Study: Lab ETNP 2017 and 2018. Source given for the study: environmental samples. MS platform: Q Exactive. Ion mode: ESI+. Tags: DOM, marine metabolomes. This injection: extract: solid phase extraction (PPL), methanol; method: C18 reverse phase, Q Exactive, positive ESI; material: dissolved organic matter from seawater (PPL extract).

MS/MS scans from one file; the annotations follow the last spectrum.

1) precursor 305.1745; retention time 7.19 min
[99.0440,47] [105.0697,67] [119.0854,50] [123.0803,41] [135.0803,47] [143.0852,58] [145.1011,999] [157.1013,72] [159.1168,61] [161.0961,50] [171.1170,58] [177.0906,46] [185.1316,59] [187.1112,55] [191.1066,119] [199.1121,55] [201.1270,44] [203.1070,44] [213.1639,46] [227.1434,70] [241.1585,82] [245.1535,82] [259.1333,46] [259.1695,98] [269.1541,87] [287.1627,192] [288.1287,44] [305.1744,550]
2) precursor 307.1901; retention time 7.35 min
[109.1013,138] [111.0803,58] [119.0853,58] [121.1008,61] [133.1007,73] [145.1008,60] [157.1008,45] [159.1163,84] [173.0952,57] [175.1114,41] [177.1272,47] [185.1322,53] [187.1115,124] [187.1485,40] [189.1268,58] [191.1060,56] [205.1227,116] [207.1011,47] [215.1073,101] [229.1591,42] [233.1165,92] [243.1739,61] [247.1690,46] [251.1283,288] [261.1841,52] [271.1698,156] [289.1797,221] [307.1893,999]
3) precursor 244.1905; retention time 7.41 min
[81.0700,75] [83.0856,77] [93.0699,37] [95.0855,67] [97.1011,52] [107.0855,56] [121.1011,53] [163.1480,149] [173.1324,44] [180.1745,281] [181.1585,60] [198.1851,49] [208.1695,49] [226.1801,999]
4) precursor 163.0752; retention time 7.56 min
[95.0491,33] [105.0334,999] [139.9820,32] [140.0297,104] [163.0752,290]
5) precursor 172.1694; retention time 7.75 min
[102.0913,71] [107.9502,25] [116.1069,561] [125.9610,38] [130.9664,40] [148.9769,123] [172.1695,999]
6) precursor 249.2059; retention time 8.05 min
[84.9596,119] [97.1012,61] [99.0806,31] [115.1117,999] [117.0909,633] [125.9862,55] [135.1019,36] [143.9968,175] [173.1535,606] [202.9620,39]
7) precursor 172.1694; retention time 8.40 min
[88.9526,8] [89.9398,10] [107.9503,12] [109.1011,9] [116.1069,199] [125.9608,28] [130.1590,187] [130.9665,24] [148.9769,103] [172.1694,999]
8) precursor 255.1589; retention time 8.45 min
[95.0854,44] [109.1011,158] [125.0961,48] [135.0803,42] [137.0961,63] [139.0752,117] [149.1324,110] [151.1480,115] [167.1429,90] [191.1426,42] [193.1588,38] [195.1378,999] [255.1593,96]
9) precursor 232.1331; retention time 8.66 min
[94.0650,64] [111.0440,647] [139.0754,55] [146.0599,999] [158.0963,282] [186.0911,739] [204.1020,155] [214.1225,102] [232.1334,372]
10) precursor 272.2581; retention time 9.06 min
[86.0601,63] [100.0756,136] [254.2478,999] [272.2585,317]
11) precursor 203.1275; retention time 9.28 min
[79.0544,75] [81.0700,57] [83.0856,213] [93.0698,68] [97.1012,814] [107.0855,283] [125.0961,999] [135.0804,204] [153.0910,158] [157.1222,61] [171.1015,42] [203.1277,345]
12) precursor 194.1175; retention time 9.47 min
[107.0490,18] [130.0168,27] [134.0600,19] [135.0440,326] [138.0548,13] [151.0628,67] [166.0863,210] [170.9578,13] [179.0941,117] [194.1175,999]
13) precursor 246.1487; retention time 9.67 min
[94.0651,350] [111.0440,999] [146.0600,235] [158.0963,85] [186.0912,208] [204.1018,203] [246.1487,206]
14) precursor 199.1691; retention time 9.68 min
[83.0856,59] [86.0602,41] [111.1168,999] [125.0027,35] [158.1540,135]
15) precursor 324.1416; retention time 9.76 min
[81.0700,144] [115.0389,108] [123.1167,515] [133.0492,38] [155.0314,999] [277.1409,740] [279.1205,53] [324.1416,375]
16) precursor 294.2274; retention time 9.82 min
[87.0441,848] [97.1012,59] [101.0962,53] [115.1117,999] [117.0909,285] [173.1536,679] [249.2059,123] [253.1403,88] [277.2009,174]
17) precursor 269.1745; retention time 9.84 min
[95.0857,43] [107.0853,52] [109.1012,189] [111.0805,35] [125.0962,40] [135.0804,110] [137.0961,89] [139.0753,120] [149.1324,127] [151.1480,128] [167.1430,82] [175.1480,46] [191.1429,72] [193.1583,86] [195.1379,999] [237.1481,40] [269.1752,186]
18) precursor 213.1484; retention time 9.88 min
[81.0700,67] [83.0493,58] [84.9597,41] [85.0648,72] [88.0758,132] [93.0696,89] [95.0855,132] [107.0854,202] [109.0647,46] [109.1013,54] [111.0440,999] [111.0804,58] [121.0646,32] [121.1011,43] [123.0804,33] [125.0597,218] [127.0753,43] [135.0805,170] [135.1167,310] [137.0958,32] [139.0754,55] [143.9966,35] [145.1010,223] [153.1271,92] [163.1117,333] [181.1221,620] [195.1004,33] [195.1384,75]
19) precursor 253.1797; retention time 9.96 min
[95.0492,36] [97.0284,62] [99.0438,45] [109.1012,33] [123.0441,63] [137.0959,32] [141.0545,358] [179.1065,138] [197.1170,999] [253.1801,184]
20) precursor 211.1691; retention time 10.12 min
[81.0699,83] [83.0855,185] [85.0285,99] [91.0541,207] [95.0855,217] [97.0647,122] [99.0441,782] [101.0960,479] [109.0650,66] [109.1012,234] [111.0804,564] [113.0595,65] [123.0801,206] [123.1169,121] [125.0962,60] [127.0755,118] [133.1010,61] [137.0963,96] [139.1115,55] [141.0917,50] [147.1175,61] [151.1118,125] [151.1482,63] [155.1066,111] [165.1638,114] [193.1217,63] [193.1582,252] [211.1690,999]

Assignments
1 (305.1745): Composition C18H25O4+; not identified further.
Peaks:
- m/z 99.0440 C5H7O2+
- m/z 105.0697 C8H9+
- m/z 119.0854 C9H11+ (loss of C9H14O4)
- m/z 123.0803 C8H11O+ (loss of C10H14O3)
- m/z 135.0803 C9H11O+ (loss of C9H14O3)
- m/z 143.0852 C11H11+ (loss of C7H14O4)
- m/z 145.1011 C11H13+ (loss of C7H12O4)
- m/z 157.1013 C12H13+ (loss of C6H12O4)
- m/z 159.1168 C12H15+ (loss of C6H10O4)
- m/z 161.0961 C11H13O+ (loss of C7H12O3)
- m/z 171.1170 C13H15+ (loss of C5H10O4)
- m/z 177.0906 C11H13O2+ (loss of C7H12O2)
- m/z 185.1316 C14H17+ (loss of C4H8O4)
- m/z 187.1112 C13H15O+ (loss of C5H10O3)
- m/z 191.1066 C12H15O2+ (loss of C6H10O2)
- m/z 199.1121 C14H15O+ (loss of C4H10O3)
- m/z 201.1270 C14H17O+ (loss of C4H8O3)
- m/z 203.1070 C13H15O2+ (loss of C5H10O2)
- m/z 213.1639 C16H21+ (loss of C2H4O4)
- m/z 227.1434 C16H19O+ (loss of C2H6O3)
- m/z 241.1585 C17H21O+ (loss of CH2O2 + H2O)
- m/z 245.1535 C16H21O2+ (loss of C2H4O2)
- m/z 259.1333 C16H19O3+ (loss of C2H6O)
- m/z 259.1695 C17H23O2+ (loss of CH2O2)
- m/z 269.1541 C18H21O2+ (loss of 2 H2O)
- m/z 305.1744 precursor
2 (307.1901): Composition C18H27O4+; not identified further.
Peaks:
- m/z 109.1013 C8H13+ (loss of C10H14O4)
- m/z 111.0803 C7H11O+ (loss of C11H16O3)
- m/z 119.0853 C9H11+ (loss of C9H16O4)
- m/z 121.1008 C9H13+ (loss of C9H14O4)
- m/z 133.1007 C10H13+ (loss of C8H14O4)
- m/z 145.1008 C11H13+ (loss of C7H14O4)
- m/z 157.1008 C12H13+ (loss of C6H14O4)
- m/z 159.1163 C12H15+ (loss of C6H12O4)
- m/z 173.0952 C12H13O+ (loss of C6H14O3)
- m/z 175.1114 C12H15O+ (loss of C6H12O3)
- m/z 177.1272 C12H17O+ (loss of C6H10O3)
- m/z 185.1322 C14H17+ (loss of C4H10O4)
- m/z 187.1115 C13H15O+ (loss of C5H12O3)
- m/z 187.1485 C14H19+ (loss of C4H8O4)
- m/z 189.1268 C13H17O+ (loss of C5H10O3)
- m/z 191.1060 C12H15O2+ (loss of C6H12O2)
- m/z 205.1227 C13H17O2+ (loss of C5H10O2)
- m/z 207.1011 C12H15O3+ (loss of C6H12O)
- m/z 229.1591 C16H21O+ (loss of C2H6O3)
- m/z 233.1165 C14H17O3+ (loss of C4H10O)
- m/z 243.1739 C17H23O+ (loss of CH2O2 + H2O)
- m/z 247.1690 C16H23O2+ (loss of C2H4O2)
- m/z 251.1283 C14H19O4+ (loss of C4H8)
- m/z 261.1841 C17H25O2+ (loss of CH2O2)
- m/z 271.1698 C18H23O2+ (loss of 2 H2O)
- m/z 289.1797 C18H25O3+ (loss of H2O)
- m/z 307.1893 precursor
3 (244.1905): C13H26NO3+; most likely C13H25NO3 as [M+H]+. No structure assigned. Class: Fatty Acyls.
Structure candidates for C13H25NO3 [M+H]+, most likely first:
- 13-amino-13-oxotridecanoic acid, NC(=O)CCCCCCCCCCCC(=O)O (in silico) 21%
- other 79%
Peaks:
- m/z 81.0700 C6H9+ (loss of C7H17NO3)
- m/z 83.0856 C6H11+ (loss of C7H15NO3)
- m/z 95.0855 C7H11+ (loss of C6H15NO3)
- m/z 97.1011 C7H13+ (loss of C6H13NO3)
- m/z 107.0855 C8H11+ (loss of C5H15NO3)
- m/z 121.1011 C9H13+ (loss of C4H13NO3)
- m/z 163.1480 C12H19+ (loss of CH7NO3)
- m/z 173.1324 C13H17+ (loss of H9NO3)
- m/z 180.1745 C12H22N+ (loss of CH2O2 + H2O)
- m/z 181.1585 C12H21O+ (loss of CH5NO2)
- m/z 198.1851 C12H24NO+ (loss of CH2O2)
- m/z 208.1695 C13H22NO+ (loss of 2 H2O)
- m/z 226.1801 C13H24NO2+ (loss of H2O)
4 (163.0752): C10H11O2+; most likely C10H10O2 as [M+H]+. No structure assigned.
Structure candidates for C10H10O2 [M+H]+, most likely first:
- Allyl benzoate, C=CCOC(=O)c1ccccc1 33%
- Benzoylacetone, CC(=O)CC(=O)c1ccccc1 21%
- 1-(7-methoxycyclohepta-1,3,4,6-tetraen-1-yl)ethanone, COC1=CC=C=CC=C1C(C)=O 6%
- other 40%
Peaks:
- m/z 105.0334 C7H5O+ (loss of C3H6O)
- m/z 163.0752 precursor
5 (172.1694): C10H22NO+; most likely C10H21NO as [M+H]+. No structure assigned.
Peaks:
- m/z 102.0913 C5H12NO+ (loss of C5H10)
- m/z 116.1069 C6H14NO+ (loss of C4H8)
- m/z 172.1695 precursor
6 (249.2059): C13H29O4+; most likely C13H28O4 as [M+H]+. No structure assigned. Class: Organooxygen compounds.
Structure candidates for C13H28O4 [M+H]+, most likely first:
- Tri(propylene glycol) butyl ether, CCCCOCC(C)OCC(C)OCC(C)O 30%
- 2-[2-(2-butoxypropoxy)propoxy]propan-1-ol, CCCCOC(C)COC(C)COC(C)CO 8%
- 1-[1-(2-butoxypropoxy)propan-2-yloxy]propan-2-ol, CCCCOC(C)COCC(C)OCC(C)O 4%
- other 58%
Peaks:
- m/z 97.1012 C7H13+ (loss of C6H16O4)
- m/z 115.1117 C7H15O+ (loss of C6H14O3)
- m/z 117.0909 C6H13O2+ (loss of C7H16O2)
- m/z 173.1535 C10H21O2+ (loss of C3H8O2)
7 (172.1694): C10H22NO+; most likely C10H21NO as [M+H]+. No structure assigned. Class: Carboxylic acids and derivatives.
Structure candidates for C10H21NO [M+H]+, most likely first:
- N,N-Dibutylacetamide, CCCCN(CCCC)C(C)=O 17%
- other 83%
Peaks:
- m/z 109.1011 C8H13+ (loss of C2H9NO)
- m/z 116.1069 C6H14NO+ (loss of C4H8)
- m/z 130.1590 C8H20N+ (loss of C2H2O)
- m/z 172.1694 precursor
8 (255.1589): Composition C14H23O4+; not identified further.
Peaks:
- m/z 95.0854 C7H11+ (loss of C7H12O4)
- m/z 109.1011 C8H13+ (loss of C6H10O4)
- m/z 125.0961 C8H13O+ (loss of C6H10O3)
- m/z 135.0803 C9H11O+ (loss of C5H12O3)
- m/z 137.0961 C9H13O+ (loss of C5H10O3)
- m/z 139.0752 C8H11O2+ (loss of C6H12O2)
- m/z 149.1324 C11H17+ (loss of C3H6O4)
- m/z 151.1480 C11H19+ (loss of C3H4O4)
- m/z 167.1429 C11H19O+ (loss of C3H4O3)
- m/z 191.1426 C13H19O+ (loss of CH2O2 + H2O)
- m/z 195.1378 C12H19O2+ (loss of C2H4O2)
- m/z 255.1593 precursor
9 (232.1331): C14H18NO2+; most likely C14H17NO2 as [M+H]+. No structure assigned.
Peaks:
- m/z 94.0650 C6H8N+ (loss of C8H10O2)
- m/z 111.0440 C6H7O2+ (loss of C8H11N)
- m/z 139.0754 C8H11O2+ (loss of C6H7N)
- m/z 146.0599 C9H8NO+ (loss of C5H10O)
- m/z 158.0963 C11H12N+ (loss of C3H6O2)
- m/z 186.0911 C12H12NO+ (loss of C2H6O)
- m/z 204.1020 C12H14NO2+ (loss of C2H4)
- m/z 214.1225 C14H16NO+ (loss of H2O)
- m/z 232.1334 precursor
10 (272.2581): C16H34NO2+; most likely C16H33NO2 as [M+H]+. No structure assigned.
Structure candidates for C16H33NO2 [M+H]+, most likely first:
- CCCCCCCCCCCCN1CCOC(O)C1 (in silico) 11%
- other 89%
Peaks:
- m/z 86.0601 C4H8NO+ (loss of C12H26O)
- m/z 100.0756 C5H10NO+ (loss of C11H24O)
- m/z 254.2478 C16H32NO+ (loss of H2O)
- m/z 272.2585 precursor
11 (203.1275): Composition C10H19O4+; not identified further. Possibly formed in the source.
Peaks:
- m/z 79.0544 C6H7+ (loss of C4H12O4)
- m/z 81.0700 C6H9+ (loss of C4H10O4)
- m/z 83.0856 C6H11+ (loss of C4H8O4)
- m/z 93.0698 C7H9+ (loss of C3H10O4)
- m/z 97.1012 C7H13+ (loss of C3H6O4)
- m/z 107.0855 C8H11+ (loss of C2H8O4)
- m/z 125.0961 C8H13O+ (loss of C2H6O3)
- m/z 135.0804 C9H11O+ (loss of CH8O3)
- m/z 153.0910 C9H13O2+ (loss of CH6O2)
- m/z 157.1222 C9H17O2+ (loss of CH2O2)
- m/z 171.1015 C9H15O3+ (loss of CH4O)
- m/z 203.1277 precursor
12 (194.1175): Composition C11H16NO2+; not identified further.
Structure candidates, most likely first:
- Ethyl 4-(dimethylamino)benzoate, CCOC(=O)c1ccc(N(C)C)cc1 as [M+H]+ 24%
- 2-ethoxy-4-[1-hydroxy-2-(methylamino)ethyl]phenol, CCOc1cc(C(O)CNC)ccc1O as [M+H-H2O]+ 7%
- other 69%
Peaks:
- m/z 107.0490 C7H7O+ (loss of C4H9NO)
- m/z 134.0600 C8H8NO+ (loss of C3H8O)
- m/z 135.0440 C8H7O2+ (loss of C3H9N)
- m/z 138.0548 C7H8NO2+ (loss of C4H8)
- m/z 151.0628 C8H9NO2+•
- m/z 166.0863 C9H12NO2+ (loss of C2H4)
- m/z 179.0941 C10H13NO2+•
- m/z 194.1175 precursor
13 (246.1487): C15H20NO2+; most likely C15H19NO2 as [M+H]+. No structure assigned.
Peaks:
- m/z 94.0651 C6H8N+ (loss of C9H12O2)
- m/z 111.0440 C6H7O2+ (loss of C9H13N)
- m/z 146.0600 C9H8NO+ (loss of C6H12O)
- m/z 158.0963 C11H12N+ (loss of C4H8O2)
- m/z 186.0912 C12H12NO+ (loss of C3H8O)
- m/z 204.1018 C12H14NO2+ (loss of C3H6)
- m/z 246.1487 precursor
14 (199.1691): Composition C12H23O2+; not identified further.
Peaks:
- m/z 83.0856 C6H11+ (loss of C6H12O2)
- m/z 111.1168 C8H15+ (loss of C4H8O2)
15 (324.1416): C14H23NNaO6+; most likely C14H23NO6 as [M+Na]+. No structure assigned. Class: Fatty Acyls.
Peaks:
- m/z 81.0700 C6H9+
- m/z 115.0389 C5H7O3+
- m/z 123.1167 C9H15+
- m/z 155.0314 C5H8NaO4+ (loss of C9H15NO2)
- m/z 279.1205 C13H20NaO5+ (loss of CH3NO)
- m/z 324.1416 precursor
16 (294.2274): C14H32NO5+; most likely C14H28O5 as [M+NH4]+. No structure assigned.
Structure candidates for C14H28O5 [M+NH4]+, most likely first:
- 2-[2-(2-butoxypropoxy)propoxy]propyl formate, CCCCOC(C)COC(C)COC(C)COC=O 9%
- CCCCOCC(C)OCC(C)OCC(C)OC=O (in silico) 7%
- CCCCOCCCOCCCOCCCOC=O (in silico) 3%
- 2-[2-(2-butan-2-yloxypropoxy)propoxy]propyl formate, CCC(C)OC(C)COC(C)COC(C)COC=O 3%
- other 78%
Peaks:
- m/z 87.0441 C4H7O2+
- m/z 97.1012 C7H13+ (loss of C7H19NO5)
- m/z 101.0962 C6H13O+ (loss of C8H19NO4)
- m/z 115.1117 C7H15O+ (loss of C7H17NO4)
- m/z 117.0909 C6H13O2+ (loss of C8H19NO3)
- m/z 173.1536 C10H21O2+ (loss of C4H11NO3)
- m/z 249.2059 C13H29O4+ (loss of CH3NO)
- m/z 277.2009 C14H29O5+ (loss of NH3)
17 (269.1745): Composition C15H25O4+; not identified further.
Peaks:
- m/z 95.0857 C7H11+ (loss of C8H14O4)
- m/z 107.0853 C8H11+ (loss of C7H14O4)
- m/z 109.1012 C8H13+ (loss of C7H12O4)
- m/z 135.0804 C9H11O+ (loss of C6H14O3)
- m/z 137.0961 C9H13O+ (loss of C6H12O3)
- m/z 139.0753 C8H11O2+ (loss of C7H14O2)
- m/z 149.1324 C11H17+ (loss of C4H8O4)
- m/z 151.1480 C11H19+ (loss of C4H6O4)
- m/z 167.1430 C11H19O+ (loss of C4H6O3)
- m/z 175.1480 C13H19+ (loss of C2H6O4)
- m/z 191.1429 C13H19O+ (loss of C2H6O3)
- m/z 193.1583 C13H21O+ (loss of C2H4O3)
- m/z 195.1379 C12H19O2+ (loss of C3H6O2)
- m/z 269.1752 precursor
18 (213.1484): Composition C12H21O3+; not identified further.
Peaks:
- m/z 81.0700 C6H9+ (loss of C6H12O3)
- m/z 83.0493 C5H7O+ (loss of C7H14O2)
- m/z 85.0648 C5H9O+ (loss of C7H12O2)
- m/z 93.0696 C7H9+ (loss of C5H12O3)
- m/z 95.0855 C7H11+ (loss of C5H10O3)
- m/z 107.0854 C8H11+ (loss of C4H10O3)
- m/z 109.0647 C7H9O+ (loss of C5H12O2)
- m/z 109.1013 C8H13+ (loss of C4H8O3)
- m/z 111.0440 C6H7O2+ (loss of C6H14O)
- m/z 111.0804 C7H11O+ (loss of C5H10O2)
- m/z 121.1011 C9H13+ (loss of C3H8O3)
- m/z 125.0597 C7H9O2+ (loss of C5H12O)
- m/z 127.0753 C7H11O2+ (loss of C5H10O)
- m/z 135.0805 C9H11O+ (loss of C3H10O2)
- m/z 135.1167 C10H15+ (loss of C2H6O3)
- m/z 139.0754 C8H11O2+ (loss of C4H10O)
- m/z 145.1010 C11H13+ (loss of CH8O3)
- m/z 153.1271 C10H17O+ (loss of C2H4O2)
- m/z 163.1117 C11H15O+ (loss of CH6O2)
- m/z 181.1221 C11H17O2+ (loss of CH4O)
- m/z 195.1384 C12H19O2+ (loss of H2O)
19 (253.1797): C15H25O3+; most likely C15H24O3 as [M+H]+. No structure assigned.
Structure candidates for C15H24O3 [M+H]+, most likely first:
- 5,7-ditert-butyl-8-oxabicyclo[3.2.1]octane-3,6-dione, CC(C)(C)C1C(=O)C2(C(C)(C)C)CC(=O)CC1O2 9%
- CC(C)(C)CC(=O)C=CC=CC(=O)OC(C)(C)C (in silico) 4%
- other 87%
Peaks:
- m/z 97.0284 C5H5O2+ (loss of C10H20O)
- m/z 99.0438 C5H7O2+ (loss of C10H18O)
- m/z 123.0441 C7H7O2+ (loss of C8H18O)
- m/z 141.0545 C7H9O3+ (loss of C8H16)
- m/z 179.1065 C11H15O2+ (loss of C4H10O)
- m/z 197.1170 C11H17O3+ (loss of C4H8)
- m/z 253.1801 precursor
20 (211.1691): Composition C13H23O2+; not identified further.
Peaks:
- m/z 81.0699 C6H9+ (loss of C7H14O2)
- m/z 83.0855 C6H11+ (loss of C7H12O2)
- m/z 85.0285 C4H5O2+ (loss of C9H18)
- m/z 91.0541 C7H7+ (loss of C6H16O2)
- m/z 95.0855 C7H11+ (loss of C6H12O2)
- m/z 97.0647 C6H9O+ (loss of C7H14O)
- m/z 99.0441 C5H7O2+ (loss of C8H16)
- m/z 101.0960 C6H13O+ (loss of C7H10O)
- m/z 109.0650 C7H9O+ (loss of C6H14O)
- m/z 109.1012 C8H13+ (loss of C5H10O2)
- m/z 111.0804 C7H11O+ (loss of C6H12O)
- m/z 113.0595 C6H9O2+ (loss of C7H14)
- m/z 123.0801 C8H11O+ (loss of C5H12O)
- m/z 123.1169 C9H15+ (loss of C4H8O2)
- m/z 125.0962 C8H13O+ (loss of C5H10O)
- m/z 127.0755 C7H11O2+ (loss of C6H12)
- m/z 133.1010 C10H13+ (loss of C3H10O2)
- m/z 137.0963 C9H13O+ (loss of C4H10O)
- m/z 139.1115 C9H15O+ (loss of C4H8O)
- m/z 141.0917 C8H13O2+ (loss of C5H10)
- m/z 147.1175 C11H15+ (loss of C2H8O2)
- m/z 151.1118 C10H15O+ (loss of C3H8O)
- m/z 151.1482 C11H19+ (loss of C2H4O2)
- m/z 155.1066 C9H15O2+ (loss of C4H8)
- m/z 165.1638 C12H21+ (loss of CH2O2)
- m/z 193.1582 C13H21O+ (loss of H2O)
- m/z 211.1690 precursor
